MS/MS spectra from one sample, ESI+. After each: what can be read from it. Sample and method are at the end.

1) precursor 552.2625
69.034 276 C4H5O+
155.069 549 C8H11O3+
259.120 375
277.129 271 C12H21O7+
345.154 324 C16H25O8+
431.191 324 C20H31O10+
449.201 311 C20H33O11+
450.208 252
535.240 999 C24H39O13+ loss of NH3
552.258 303 C24H42NO13+ (precursor)
Result: The ion is C24H42NO13+. Likely class: Carboxylic acids and derivatives. Confidence 0.94. Retention time: 1.8 min.

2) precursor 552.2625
69.033 829 C4H5O+
155.071 999 C8H11O3+
156.073 55
241.106 63 C12H17O5+
242.108 106
259.120 218
345.150 199 C16H25O8+
363.169 81
449.197 84 C20H33O11+
536.239 55
Result: The ion is C24H42NO13+. Confidence 1.00. Retention time: 1.8 min.

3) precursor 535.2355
69.034 803 C4H5O+
141.089 162 C8H13O2+
155.070 743 C8H11O3+
156.076 237
259.117 999 C12H19O6+
277.128 218 C12H21O7+
345.152 335 C16H25O8+
363.162 433 C16H27O9+
449.200 344 C20H33O11+ loss of C4H6O2
450.206 178
Result: The ion is C24H39O13+. This ion alone may not settle the call. Confidence 0.92. Retention time: 1.8 min.

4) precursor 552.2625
155.072 271
191.090 153 C8H15O5+
345.160 284
363.159 188
431.193 397
449.199 999 C20H33O11+
535.231 603
535.249 440
536.237 188 C23H38NO13+ loss of CH4
552.260 459 C24H42NO13+ (precursor)
Result: The ion is C24H42NO13+. Confidence 0.94. Retention time: 1.9 min.

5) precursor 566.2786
55.052 50
69.033 999 C4H5O+
70.036 75
83.049 212 C5H7O+
87.044 214 C4H7O2+
101.058 145 C5H9O2+
155.068 177
156.072 57
Result: Likely formula C25H40O13 ([M+NH4]+, ion C25H44NO13+). Confidence 0.94. Retention time: 1.9 min.
Structure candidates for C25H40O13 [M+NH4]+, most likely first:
COC(=O)CC(C)OC(=O)CC(C)OC(=O)CC(C)OC(=O)CC(C)OC(=O)CC(C)OC(=O)CC(C)O (in silico) (0.20)
not listed (0.80)

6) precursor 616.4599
57.070 274 C4H9+
58.074 77
69.034 828 C4H5O+
71.085 182 C5H11+
73.063 128
85.100 337 C6H13+
87.044 126 C4H7O2+
89.059 999 C4H9O2+
133.085 376 C6H13O3+
155.071 183 C8H11O3+
Result: Likely formula C30H62O11 ([M+NH4]+, ion C30H66NO11+). Confidence 0.94. Retention time: 2.3 min.
Structure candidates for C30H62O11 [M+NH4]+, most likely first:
CCCCCCCCCCOCCOCCOCCOCCOCCOCCOCCOCCOCCOCCO (0.48)
CC(C)CCCCCCCOCCOCCOCCOCCOCCOCCOCCOCCOCCOCCO (in silico) (0.03)
not listed (0.49)

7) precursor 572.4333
57.070 424 C4H9+
58.073 111
71.083 371
85.102 222 C6H13+
88.912 66
89.060 999 C4H9O2+
97.098 86
133.085 209 C6H13O3+
224.095 135
241.089 59 C8H17O8+
Result: Likely formula C28H58O10 ([M+NH4]+, ion C28H62NO10+). Confidence 0.95. Retention time: 2.4 min.
Structure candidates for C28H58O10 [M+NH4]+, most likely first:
CCCCCCCCCCOCCOCCOCCOCCOCCOCCOCCOCCOCCO (0.53)
CC(C)CCCCCCCOCCOCCOCCOCCOCCOCCOCCOCCOCCO (0.04)
not listed (0.43)

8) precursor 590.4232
85.101 199 C6H13+
89.058 827
133.086 999
177.114 162
221.138 182
247.203 213 C17H27O+
291.230 539 C19H31O2+
447.256 173 C22H39O9+
573.399 795 C31H57O9+ loss of NH3
590.423 495 C31H60NO9+ (precursor)
Result: Likely formula C31H56O9 ([M+NH4]+, ion C31H60NO9+). Confidence 0.73. Retention time: 2.5 min.
Structure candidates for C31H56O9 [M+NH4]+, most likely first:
CCCCCCC(C)(C)c1ccc(OCCOCCOCCOCCOCCOCCOCCOCCO)cc1 (0.19)
CCCCCCCCCc1ccc(OCCOCCOCCOCCOCCOCCOCCOCCO)cc1 (0.18)
not listed (0.63)

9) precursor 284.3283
57.069 173 C4H9+
58.065 133 C3H8N+
60.080 999 C3H10N+
71.083 165
96.053 51
117.069 40
238.124 46
Result: Likely formula C19H42N ([M]+, ion C19H42N+). Confidence 0.98. Retention time: 2.9 min.
Structure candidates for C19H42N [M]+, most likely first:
cetrimonium, CCCCCCCCCCCCCCCC[N+](C)(C)C (0.17)
not listed (0.83)

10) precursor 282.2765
55.055 932 C4H7+
57.070 421 C4H9+
58.072 444
60.080 551 C3H10N+
69.070 999 C5H9+
71.084 380 C5H11+
79.055 493 C6H7+
83.085 250 C6H11+
84.079 189 C5H10N+
147.115 575 C11H15+
Result: The ion is C18H36NO+. Confidence 0.90. Retention time: 3.0 min.

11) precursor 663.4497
327.072 43
439.200 73 C26H32O4P+
495.265 236 C30H40O4P+
496.261 61
551.324 425 C34H48O4P+
552.330 159
607.391 999 C38H56O4P+ loss of C4H8
608.391 581
609.398 87 C38H58O4P+ loss of C4H6
663.455 906 C42H64O4P+ (precursor)
Result: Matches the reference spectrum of Tris(2,4-di-tert-butylphenyl)phosphate. Formula C42H63O4P, ion [M+H]+, structure CC(C)(C)c1cc(C(C)(C)C)ccc1OP(=O)(Oc1ccc(C(C)(C)C)cc1C(C)(C)C)Oc1ccc(C(C)(C)C)cc1C(C)(C)C. Retention time: 3.8 min.

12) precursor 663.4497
57.070 72
439.199 88
495.267 254 C30H40O4P+
496.267 73
551.327 356 C34H48O4P+
552.325 162
607.390 999 C38H56O4P+ loss of C4H8
608.394 395
609.391 112
663.452 795 C42H64O4P+ (precursor)
Result: Tentative: Tris(2,4-di-tert-butylphenyl)phosphate (C42H63O4P, [M+H]+), CC(C)(C)c1ccc(OP(=O)(Oc2ccc(C(C)(C)C)cc2C(C)(C)C)Oc2ccc(C(C)(C)C)cc2C(C)(C)C)c(C(C)(C)C)c1, or a close isomer. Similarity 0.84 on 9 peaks. Retention time: 3.9 min.

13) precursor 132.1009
58.066 58 C3H8N+ loss of C3H6O2
60.080 201 C3H10N+ loss of C3H4O2
61.083 21
73.028 240 C3H5O2+ loss of C3H9N
87.917 10
132.101 999 C6H14NO2+ (precursor)
Result: The ion is C6H14NO2+. Confidence 1.00. Retention time: 4.0 min.
Structure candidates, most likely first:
2-formyloxyethyl(trimethyl)azanium, C[N+](C)(C)CCOC=O as [M]+ (0.18)
Beta-alanine betaine, C[N+](C)(C)CCC(=O)[O-] as [M+H]+ (0.05)
not listed (0.77)

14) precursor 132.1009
58.065 634 C3H8N+ loss of C3H6O2
59.073 999
60.081 314 C3H10N+ loss of C3H4O2
73.028 887 C3H5O2+ loss of C3H9N
74.031 56
77.939 84
92.899 122
132.101 578 C6H14NO2+ (precursor)
Result: The ion is C6H14NO2+. Likely class: Organonitrogen compounds. Confidence 1.00. Retention time: 4.0 min.
Structure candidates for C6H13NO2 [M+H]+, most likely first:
Beta-alanine betaine, C[N+](C)(C)CCC(=O)[O-] (0.53)
not listed (0.47)

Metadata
Organism or sample type: Antarctic bacteria
Instrument: Agilent QTOF
Medium: R2YE
Treatment: sodium nitroprusside (SNP)
Data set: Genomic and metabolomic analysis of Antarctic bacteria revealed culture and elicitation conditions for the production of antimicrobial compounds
